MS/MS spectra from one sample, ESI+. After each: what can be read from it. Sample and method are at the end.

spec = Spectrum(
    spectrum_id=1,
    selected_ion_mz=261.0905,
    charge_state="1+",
    peaks=[(167.082, 999, "C8H11N2O2+ (loss of C2H6O2S)"), (150.059, 867, "C5H12NO2S+ (*NC(CCSC)C(=O)O)"), (84.045, 785, "C4H6NO+ (*C1CCC(=O)N1)"), (213.087, 586, "C9H13N2O4+ (loss of CH4S)"), (104.053, 357, "C4H10NS+ (loss of C6H7NO4)"), (133.032, 315, "C5H9O2S+ (*C(CCSC)C(=O)O)"), (86.097, 252, "C5H12N+ (loss of C5H5NO4S)"), (56.050, 238), (132.102, 170, "C6H14NO2+ (loss of C4H3NO2S)"), (130.050, 151, "C5H8NO3+ (loss of C5H9NOS)"), (261.090, 93, "C10H17N2O4S+ precursor"), (168.085, 89), (215.085, 83, "C9H15N2O2S+ (loss of CH2O2)"), (61.011, 71), (214.091, 63), (151.062, 49), (244.118, 39), (102.055, 39, "C4H8NO2+ (loss of C6H9NO2S)")]
)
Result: [M+H]+, C10H16N2O4S, CSCCC(NC(=O)C1CCC(=O)N1)C(=O)O, PyroGlu-Met [level 2]. Compound class: Carboxylic acids and derivatives. RT 1.1 min.

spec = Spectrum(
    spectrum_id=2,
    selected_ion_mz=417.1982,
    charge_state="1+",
    peaks=[(86.097, 999, "C5H12N+"), (132.066, 563, "C5H10NO3+"), (258.145, 128, "C11H20N3O4+ (loss of C6H9NO4)"), (70.065, 111, "C4H8N+"), (217.119, 100, "C9H17N2O4+"), (86.060, 82, "C4H8NO+"), (173.056, 65, "C6H9N2O4+"), (286.140, 58, "C12H20N3O5+ (loss of C5H9NO3)"), (241.118, 57, "C11H17N2O4+ (loss of C6H12N2O4)"), (377.953, 46), (271.700, 45), (55.078, 42), (259.148, 41), (258.303, 41), (263.312, 40), (98.875, 38), (71.086, 38), (84.064, 35)]
)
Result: Ion C17H29N4O8+, likely [M+H]+ of C17H28N4O8; structure open. Class: Carboxylic acids and derivatives. RT 1.2 min.
Candidates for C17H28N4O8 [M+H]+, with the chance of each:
- CCC(C)C(NC(=O)C(CC(=O)O)NC(=O)CN)C(=O)N1CC(O)CC1C(=O)O (in silico) (0.15)
- CC(C)CC(NC(=O)C(CC(=O)O)NC(=O)CN)C(=O)N1CC(O)CC1C(=O)O (in silico) (0.04)
- other (0.81)

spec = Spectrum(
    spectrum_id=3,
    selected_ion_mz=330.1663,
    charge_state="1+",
    peaks=[(106.050, 999, "C3H8NO3+"), (197.129, 644, "C10H17N2O2+ (loss of C4H7NO4)"), (86.097, 336, "C5H12N+"), (60.045, 257, "C2H6NO+"), (129.066, 202, "C5H9N2O2+"), (84.045, 129, "C4H6NO+"), (198.133, 95), (225.123, 58, "C11H17N2O3+ (loss of C3H7NO3)"), (88.039, 56, "C3H6NO2+"), (70.066, 36), (107.054, 30)]
)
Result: Ion formula C14H24N3O6+; adduct and structure open. Class: Carboxylic acids and derivatives. RT 1.2 min.
Candidates, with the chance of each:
- Glu-Leu-Ser, CC(C)CC(NC(=O)C(N)CCC(=O)O)C(=O)NC(CO)C(=O)O as [M+H-H2O]+ (0.12)
- CC(C)CC(NC(=O)C1CCC(=O)N1)C(=O)NC(CO)C(=O)O as [M+H]+ (in silico) (0.07)
- Glu-Ile-Ser, CCC(C)C(NC(=O)C(N)CCC(=O)O)C(=O)NC(CO)C(=O)O as [M+H-H2O]+ (0.04)
- other (0.77)

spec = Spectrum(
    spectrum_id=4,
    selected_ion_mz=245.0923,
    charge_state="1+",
    peaks=[(144.081, 999, "C10H10N+ (loss of C3H3NO3)"), (170.060, 340, "C11H8NO+ (loss of C2H5NO2)"), (245.092, 191, "C13H13N2O3+ precursor"), (203.082, 174, "C11H11N2O2+ (loss of C2H2O)"), (145.084, 138), (130.065, 136, "C9H8N+ (loss of C4H5NO3)"), (74.024, 111, "C2H4NO2+ (loss of C11H9NO)"), (102.038, 54), (157.076, 49, "C10H9N2+ (loss of C3H4O3)"), (204.086, 39), (171.064, 35), (221.931, 31)]
)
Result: Ion formula C13H13N2O3+; adduct and structure open. RT 1.3 min.

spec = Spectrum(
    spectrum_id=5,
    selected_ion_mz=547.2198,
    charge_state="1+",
    peaks=[(70.065, 999, "C4H8N+"), (301.151, 916, "C12H21N4O5+"), (212.103, 453, "C9H14N3O3+"), (204.098, 203, "C7H14N3O4+"), (284.124, 181, "C12H18N3O5+"), (171.077, 175, "C7H11N2O3+"), (187.072, 138, "C7H11N2O4+"), (219.080, 123), (302.154, 122), (167.082, 97, "C8H11N2O2+"), (184.109, 92, "C8H14N3O2+"), (170.045, 80, "C7H8NO4+"), (238.119, 64, "C11H16N3O3+"), (213.087, 63, "C9H13N2O4+"), (115.087, 62, "C5H11N2O+"), (56.050, 48, "C3H6N+"), (195.077, 38), (285.127, 37)]
)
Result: Ion C21H35N6O9S+, likely [M+H]+ of C21H34N6O9S; structure open. Class: Polypeptides. RT 1.3 min.
Candidates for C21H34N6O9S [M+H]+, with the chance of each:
- CSCCC(NC(=O)C(N)CC(=O)O)C(=O)N1CCCC1C(=O)NC(CC(N)=O)C(=O)NC(C)C(=O)O (in silico) (0.14)
- CSCCC(N)C(=O)NC(CC(=O)O)C(=O)N1CCCC1C(=O)NC(CC(N)=O)C(=O)NC(C)C(=O)O (in silico) (0.03)
- other (0.83)

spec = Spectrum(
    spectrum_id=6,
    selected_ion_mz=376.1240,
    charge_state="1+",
    peaks=[(183.066, 999, "C9H11O4+ (loss of C6H11NO6)"), (111.044, 284, "C6H7O2+"), (70.065, 190), (165.055, 153, "C9H9O3+"), (139.076, 125, "C8H11O2+"), (184.069, 86), (213.124, 77), (136.076, 67), (261.124, 64), (246.076, 62, "C13H12NO4+ (loss of C2H10O6)"), (85.029, 62, "C4H5O2+"), (233.128, 50), (305.864, 45), (313.380, 45), (150.064, 44), (63.953, 43), (281.865, 42), (300.306, 42)]
)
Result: Ion C15H22NO10+, likely [M+NH4]+ of C15H18O10; structure open. RT 1.4 min.

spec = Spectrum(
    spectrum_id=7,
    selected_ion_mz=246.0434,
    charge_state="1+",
    peaks=[(246.043, 999, "C9H12NO5S+ precursor"), (158.027, 870, "C6H8NO2S+ (loss of C3H4O3)"), (102.037, 798, "C4H8NS+ (loss of C5H4O5)"), (228.033, 716, "C9H10NO4S+ (loss of H2O)"), (216.033, 410, "C8H10NO4S+ (loss of CH2O)"), (198.023, 366, "C8H8NO3S+ (loss of CH4O2)"), (154.033, 356, "C7H8NOS+ (loss of C2H4O4)"), (200.038, 331, "C8H10NO3S+ (loss of CH2O2)"), (118.087, 312), (72.081, 262), (201.106, 259), (85.011, 250, "C4H5S+ (loss of C5H7NO5)"), (158.064, 243, "C7H12NOS+ (loss of C2O4)"), (144.102, 220), (112.022, 190, "C5H6NS+ (loss of C4H6O5)"), (182.027, 160, "C8H8NO2S+ (loss of CH2O2 + H2O)"), (88.022, 154, "C3H6NS+ (loss of C6H6O5)"), (170.027, 150, "C7H8NO2S+ (loss of C2H4O3)")]
)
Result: Ion C9H12NO5S+, likely [M+H]+ of C9H11NO5S; structure open. RT 1.5 min.

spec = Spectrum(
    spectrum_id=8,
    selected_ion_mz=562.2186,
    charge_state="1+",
    peaks=[(187.108, 999, "C8H15N2O3+"), (70.065, 508, "C4H8N+"), (245.077, 261, "C9H13N2O6+"), (217.082, 149, "C8H13N2O5+"), (104.053, 142, "C4H10NS+"), (318.148, 61), (188.111, 59), (181.061, 54, "C8H9N2O3+"), (56.050, 42, "C3H6N+"), (494.526, 35), (485.437, 33), (181.193, 32), (95.120, 31)]
)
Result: Ion C22H36N5O10S+, likely [M+H]+ of C22H35N5O10S; structure open. Class: Polypeptides. RT 1.5 min.
Candidates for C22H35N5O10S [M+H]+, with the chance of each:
- CSCCC(NC(=O)C(CCC(=O)O)NC(=O)C(N)CC(=O)O)C(=O)N1CCCC1C(=O)NC(C)C(=O)O (in silico) (0.16)
- other (0.84)

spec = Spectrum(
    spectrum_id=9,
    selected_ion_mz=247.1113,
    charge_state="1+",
    peaks=[(102.037, 999, "C4H8NS+ (loss of C6H11NO3)"), (85.029, 850, "C4H5O2+ (loss of C6H14N2OS)"), (247.111, 389, "C10H19N2O3S+ precursor"), (118.086, 338, "C5H12NO2+ (loss of C5H7NOS)"), (201.106, 304, "C9H17N2OS+ (loss of CH2O2)"), (72.081, 263, "C4H10N+ (loss of C6H9NO3S)"), (85.011, 243, "C4H5S+ (loss of C6H14N2O3)"), (158.064, 232, "C7H12NOS+ (loss of C3H7NO2)"), (224.927, 192), (202.087, 188), (187.097, 177), (144.102, 131, "C7H14NO2+ (loss of C3H5NOS)"), (192.911, 76), (60.081, 75, "C3H10N+ (loss of C7H9NO3S)"), (84.960, 57), (206.918, 55), (158.027, 52, "C6H8NO2S+ (loss of C4H11NO)"), (91.892, 49)]
)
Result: Ion C10H19N2O3S+, likely [M+H]+ of C10H18N2O3S; structure open. Class: Carboxylic acids and derivatives. RT 1.5 min.
Candidates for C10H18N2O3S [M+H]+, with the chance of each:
- CC1NC(C(=O)NC(C(=O)O)C(C)C)CS1 (in silico) (0.04)
- C=CSCC(N)C(=O)NC(C(=O)O)C(C)C (in silico) (0.04)
- CC(C)C(NC(=O)C1CC(S)CN1)C(=O)O (0.03)
- other (0.89)

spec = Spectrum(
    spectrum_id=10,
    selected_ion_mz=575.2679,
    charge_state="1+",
    peaks=[(186.124, 999, "C8H16N3O2+"), (72.081, 723, "C4H10N+"), (214.119, 418, "C9H16N3O3+"), (245.077, 368, "C9H13N2O6+"), (217.082, 277, "C8H13N2O5+"), (169.097, 258, "C8H13N2O2+"), (141.102, 217, "C7H13N2O+"), (127.087, 210, "C6H11N2O+"), (87.055, 124, "C3H7N2O+"), (88.039, 122, "C3H6NO2+"), (229.119, 121, "C10H17N2O4+"), (187.127, 119), (197.093, 105, "C9H13N2O3+"), (329.146, 102, "C13H21N4O6+"), (181.061, 92, "C8H9N2O3+"), (362.157, 88, "C14H24N3O8+"), (84.045, 66, "C4H6NO+"), (344.146, 66, "C14H22N3O7+")]
)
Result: Ion C23H39N6O11+, likely [M+H]+ of C23H38N6O11; structure open. Class: Polypeptides. RT 1.6 min.
Candidates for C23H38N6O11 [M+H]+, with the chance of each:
- CC(C)C(NC(=O)C(CCC(=O)O)NC(=O)C(CC(=O)O)NC(=O)C(NC(=O)C(N)CC(N)=O)C(C)C)C(=O)O (in silico) (0.21)
- other (0.79)

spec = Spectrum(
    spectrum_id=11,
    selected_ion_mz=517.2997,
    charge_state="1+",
    peaks=[(86.097, 999, "C5H12N+"), (87.055, 478, "C3H7N2O+"), (158.093, 439, "C6H12N3O2+"), (186.088, 328, "C7H12N3O3+"), (187.145, 207, "C9H19N2O2+"), (215.139, 194, "C10H19N2O3+"), (197.129, 176, "C10H17N2O2+"), (72.081, 133, "C4H10N+"), (329.182, 133, "C14H25N4O5+ (loss of C8H16N2O3)"), (303.167, 117, "C12H23N4O5+"), (311.172, 110, "C14H23N4O4+"), (141.066, 107, "C6H9N2O2+"), (91.892, 105), (216.098, 103, "C8H14N3O4+"), (74.060, 103, "C3H8NO+"), (189.124, 94, "C8H17N2O3+"), (455.143, 83), (91.890, 82)]
)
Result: Ion C22H41N6O8+, likely [M+H]+ of C22H40N6O8; structure open. Class: Carboxylic acids and derivatives. RT 1.8 min.
Candidates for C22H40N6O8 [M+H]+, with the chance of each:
- CC(C)CC(N)C(=O)NC(C(=O)NC(CC(N)=O)C(=O)NC(C)C(=O)NC(C(=O)O)C(C)C)C(C)O (in silico) (0.10)
- other (0.90)

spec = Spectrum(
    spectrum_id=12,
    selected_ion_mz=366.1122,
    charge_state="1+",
    peaks=[(160.043, 999, "C6H10NO2S+"), (114.037, 155, "C5H8NS+"), (113.035, 147, "C4H5N2O2+"), (161.046, 63), (207.077, 42, "C10H11N2O3+ (loss of C6H9NO2S)")]
)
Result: Ion C16H20N3O5S+, likely [M+H]+ of C16H19N3O5S; structure open. Class: Peptidomimetics. RT 1.8 min.
Candidates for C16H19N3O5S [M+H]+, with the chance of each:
- amoxicillin diketopiperazine, CC1(C)SC(C2NC(=O)C(c3ccc(O)cc3)NC2=O)NC1C(=O)O (0.18)
- other (0.82)

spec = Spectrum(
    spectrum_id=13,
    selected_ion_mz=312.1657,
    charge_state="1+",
    peaks=[(85.029, 999, "C4H5O2+"), (145.050, 574, "C6H9O4+ (loss of C6H17NO4)"), (127.039, 316, "C6H7O3+ (loss of C6H19NO5)"), (97.029, 207, "C5H5O2+"), (69.070, 161, "C5H9+"), (69.034, 89, "C4H5O+"), (87.081, 86, "C5H11O+"), (91.039, 83, "C3H7O3+"), (163.060, 79, "C6H11O5+ (loss of C6H15NO3)"), (109.029, 78, "C6H5O2+"), (99.044, 62, "C5H7O2+"), (248.901, 60), (61.029, 57, "C2H5O2+"), (86.032, 42), (128.043, 36), (87.044, 34), (146.053, 31), (73.029, 30)]
)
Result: Ion C12H26NO8+, likely [M+NH4]+ of C12H22O8; structure open. RT 1.9 min.

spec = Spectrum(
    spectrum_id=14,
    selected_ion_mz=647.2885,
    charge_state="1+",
    peaks=[(231.098, 999, "C9H15N2O5+"), (201.124, 536, "C9H17N2O3+"), (70.065, 493, "C4H8N+"), (229.118, 125, "C10H17N2O4+"), (298.140, 117, "C13H20N3O5+"), (86.097, 91, "C5H12N+"), (232.101, 90), (399.188, 82, "C17H27N4O7+"), (171.077, 72, "C7H11N2O3+"), (74.060, 45, "C3H8NO+"), (183.113, 37), (202.127, 35)]
)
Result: Ion C26H43N6O13+, likely [M+H]+ of C26H42N6O13; structure open. Class: Polypeptides. RT 2.0 min.
Candidates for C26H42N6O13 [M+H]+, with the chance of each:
- CC(C)CC(NC(=O)C(N)CC(=O)O)C(=O)NC(CO)C(=O)NC(C(=O)N1CCCC1C(=O)NC(CC(=O)O)C(=O)O)C(C)O (in silico) (0.12)
- other (0.88)

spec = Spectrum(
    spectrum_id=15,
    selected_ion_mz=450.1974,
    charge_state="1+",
    peaks=[(115.039, 999, "C5H7O3+"), (133.050, 719, "C5H9O4+"), (97.029, 605, "C5H5O2+"), (87.044, 471, "C4H7O2+"), (69.034, 398, "C4H5O+"), (145.065, 346, "C10H9O+"), (85.029, 343, "C4H5O2+"), (217.086, 226, "C13H13O3+"), (121.065, 211, "C8H9O+"), (163.076, 191, "C10H11O2+"), (150.076, 182, "C5H12NO4+"), (175.076, 128, "C11H11O2+"), (145.050, 122, "C6H9O4+"), (187.076, 121, "C12H11O2+"), (127.039, 101, "C6H7O3+"), (205.086, 72, "C12H13O3+"), (57.034, 62, "C3H5O+"), (146.069, 45)]
)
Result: [M+NH4]+ of C19H28O11: osmanthuside H, OCC1(O)COC(OCC2OC(OCCc3ccc(O)cc3)C(O)C(O)C2O)C1O, or an isomer much like it. Class: Phenols. RT 2.0 min.

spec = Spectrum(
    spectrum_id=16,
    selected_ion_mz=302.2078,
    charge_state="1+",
    peaks=[(143.118, 999, "C7H15N2O+ (loss of C7H13NO3)"), (72.081, 534, "C4H10N+"), (171.113, 337), (86.097, 133, "C5H12N+"), (132.102, 107, "C6H14NO2+ (loss of C8H14N2O2)"), (144.122, 79), (120.081, 64, "C8H10N+ (loss of C6H18N2O4)"), (73.084, 41), (70.065, 33, "C4H8N+"), (129.103, 32, "C6H13N2O+ (loss of C8H15NO3)")]
)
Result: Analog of H-Leu-Ile-OH (CCC(C)C(NC(=O)C(N)CC(C)C)C(=O)O); mass difference +57.0215, +C2H3NO. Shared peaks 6, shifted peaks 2. So [M+H]+ of C14H27N3O4. The scaffold is a hypothesis. RT 2.1 min.

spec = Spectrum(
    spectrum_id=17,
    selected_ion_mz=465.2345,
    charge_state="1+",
    peaks=[(70.065, 999, "C4H8N+"), (120.081, 340, "C8H10N+"), (217.134, 154, "C13H17N2O+"), (203.103, 151, "C8H15N2O4+"), (199.109, 129, "C9H15N2O3+"), (318.166, 106, "C13H24N3O6+ (loss of C9H9NO)"), (74.060, 105, "C3H8NO+"), (245.128, 99, "C14H17N2O2+"), (171.113, 92, "C8H15N2O2+"), (221.114, 89, "C8H17N2O5+"), (120.066, 79, "C4H10NO3+"), (185.092, 78, "C8H13N2O3+"), (282.145, 56, "C13H20N3O4+ (loss of C9H13NO3)"), (465.234, 50, "C22H33N4O7+ precursor"), (91.892, 49), (98.060, 47, "C5H8NO+"), (84.081, 46, "C5H10N+"), (121.084, 41)]
)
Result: Ion C22H33N4O7+, likely [M+H]+ of C22H32N4O7; structure open. Class: Polypeptides. RT 2.2 min.
Candidates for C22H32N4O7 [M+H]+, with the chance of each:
- CC(O)C(NC(=O)C(NC(=O)C1CCCN1C(=O)C(N)Cc1ccccc1)C(C)O)C(=O)O (in silico) (0.20)
- other (0.80)

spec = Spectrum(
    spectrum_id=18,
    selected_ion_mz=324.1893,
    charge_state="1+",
    peaks=[(324.189, 999, "C14H27N3NaO4+ precursor"), (225.121, 582, "C9H18N2NaO3+ (loss of C5H9NO)"), (177.055, 152, "C10H9O3+ (loss of C4H18N3NaO)"), (140.069, 120, "C5H11NNaO2+ (loss of C9H16N2O2)"), (70.065, 98, "C4H8N+"), (116.071, 76, "C5H10NO2+"), (84.081, 74, "C5H10N+"), (226.124, 49), (164.068, 45, "C7H11NNaO2+ (loss of C7H16N2O2)"), (86.096, 43, "C5H12N+"), (129.103, 38, "C6H13N2O+ (loss of C8H14NNaO3)"), (293.147, 37, "C13H22N2NaO4+ (loss of CH5N)"), (74.060, 36, "C3H8NO+"), (222.186, 35), (130.087, 34, "C6H12NO2+ (loss of C8H15N2NaO2)"), (193.907, 33), (138.053, 31, "C5H9NNaO2+ (loss of C9H18N2O2)"), (119.967, 29)]
)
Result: Ion C14H27N3NaO4+, likely [M+Na]+ of C14H27N3O4; structure open. RT 2.2 min.
Candidates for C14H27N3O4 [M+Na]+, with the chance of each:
- Leu-Ala-Val, CC(C)CC(N)C(=O)NC(C)C(=O)NC(C(=O)O)C(C)C (0.08)
- Ile-Ala-Val, CCC(C)C(N)C(=O)NC(C)C(=O)NC(C(=O)O)C(C)C (0.07)
- Ala-Leu-Val, CC(C)CC(NC(=O)C(C)N)C(=O)NC(C(=O)O)C(C)C (0.06)
- Ala-Ile-Val, CCC(C)C(NC(=O)C(C)N)C(=O)NC(C(=O)O)C(C)C (0.05)
- other (0.74)

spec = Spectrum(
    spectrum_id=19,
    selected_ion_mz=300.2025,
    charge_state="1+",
    peaks=[(89.060, 999, "C4H9O2+"), (86.097, 637), (133.086, 535, "C6H13O3+ (loss of C6H17NO4)"), (70.065, 468), (283.175, 427, "C12H27O7+ (loss of NH3)"), (169.061, 208), (211.984, 196), (91.892, 151), (72.081, 114), (120.081, 113), (132.102, 105), (84.081, 96), (116.071, 86), (99.055, 85), (188.071, 83), (184.943, 78), (236.190, 78), (284.199, 77)]
)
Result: Ion formula C12H30NO7+; adduct and structure open. Class: Organooxygen compounds. RT 2.2 min.

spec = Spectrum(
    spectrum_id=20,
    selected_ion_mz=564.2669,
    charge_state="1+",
    peaks=[(187.108, 999, "C8H15N2O3+"), (70.065, 467, "C4H8N+"), (74.060, 153, "C3H8NO+"), (249.124, 128, "C13H17N2O3+"), (231.113, 77, "C13H15N2O2+"), (288.156, 73, "C12H22N3O5+"), (188.112, 72), (120.081, 66, "C8H10N+"), (259.108, 40, "C14H15N2O3+"), (84.045, 38), (277.118, 36), (153.103, 34), (270.145, 34)]
)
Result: Ion formula C26H38N5O9+; adduct and structure open. Class: Polypeptides. RT 2.2 min.

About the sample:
Sample origin: Homo sapiens
MS platform: Q Exactive
Preparation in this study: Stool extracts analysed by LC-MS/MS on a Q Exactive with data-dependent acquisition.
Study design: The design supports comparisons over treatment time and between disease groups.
This injection: material: feces; time: week 4; clinical group: ulcerative colitis
Project: Untargeted Metabolomics Samples UCSD
